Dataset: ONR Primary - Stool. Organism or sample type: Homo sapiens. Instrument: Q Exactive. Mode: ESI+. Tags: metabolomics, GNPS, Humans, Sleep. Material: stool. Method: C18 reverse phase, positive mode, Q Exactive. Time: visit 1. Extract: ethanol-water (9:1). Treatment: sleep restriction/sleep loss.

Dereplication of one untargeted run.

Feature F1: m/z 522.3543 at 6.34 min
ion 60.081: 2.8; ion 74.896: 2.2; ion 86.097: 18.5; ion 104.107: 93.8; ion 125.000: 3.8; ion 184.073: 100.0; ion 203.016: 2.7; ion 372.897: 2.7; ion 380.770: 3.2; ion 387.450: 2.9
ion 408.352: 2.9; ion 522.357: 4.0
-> Level 3: LPC 18:1 | C26H52NO7P | [M+H]+.
Fragment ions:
m/z 522.357 precursor
m/z 184.073 C5H15NO4P+
m/z 104.107 C5H14NO+
m/z 86.097 C5H12N+

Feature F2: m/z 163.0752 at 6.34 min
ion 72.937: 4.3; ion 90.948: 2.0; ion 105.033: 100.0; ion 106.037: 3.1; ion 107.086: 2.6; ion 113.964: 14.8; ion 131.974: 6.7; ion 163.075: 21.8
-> Composition C10H11O2+; not identified further.
Structure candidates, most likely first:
Benzoylacetone, CC(=O)CC(=O)c1ccccc1 as [M+H]+ (0.30)
Allyl benzoate, C=CCOC(=O)c1ccccc1 as [M+H]+ (0.06)
2-hydroxypropyl benzoate, CC(O)COC(=O)c1ccccc1 as [M+H-H2O]+ (0.05)
3-hydroxypropyl benzoate, O=C(OCCCO)c1ccccc1 as [M+H-H2O]+ (0.03)
not listed (0.56)
Fragment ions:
m/z 163.075 precursor
m/z 105.033 C7H5O+ loss of C3H6O

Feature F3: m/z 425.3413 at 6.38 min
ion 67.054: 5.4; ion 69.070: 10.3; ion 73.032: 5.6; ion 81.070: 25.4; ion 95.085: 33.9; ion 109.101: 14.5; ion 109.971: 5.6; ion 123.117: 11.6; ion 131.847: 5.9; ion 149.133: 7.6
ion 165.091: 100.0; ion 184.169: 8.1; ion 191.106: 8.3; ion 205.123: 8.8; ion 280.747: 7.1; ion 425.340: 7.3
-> C29H45O2+; most likely C29H44O2 as [M+H]+. No structure assigned. Class: Prenol lipids.
Structure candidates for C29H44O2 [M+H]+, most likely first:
alpha-Tocotrienol, CC(C)=CCCC(C)=CCCC(C)=CCCC1(C)CCc2c(C)c(O)c(C)c(C)c2O1 (0.50)
C=C(CCC=C(C)CCC=C(C)CCC=C(C)C)CCc1c(C)c(O)c(C)c(C)c1O (0.09)
CCC(C)=CCCC(C)=CCCC(C)=CCCC1CCc2c(C)c(O)c(C)c(C)c2O1 (0.04)
not listed (0.37)
Fragment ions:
m/z 425.340 precursor
m/z 205.123 C13H17O2+
m/z 191.106 C12H15O2+
m/z 165.091 C10H13O2+
m/z 149.133 C11H17+
m/z 123.117 C9H15+
m/z 109.101 C8H13+
m/z 95.085 C7H11+
m/z 81.070 C6H9+
m/z 69.070 C5H9+
m/z 67.054 C5H7+
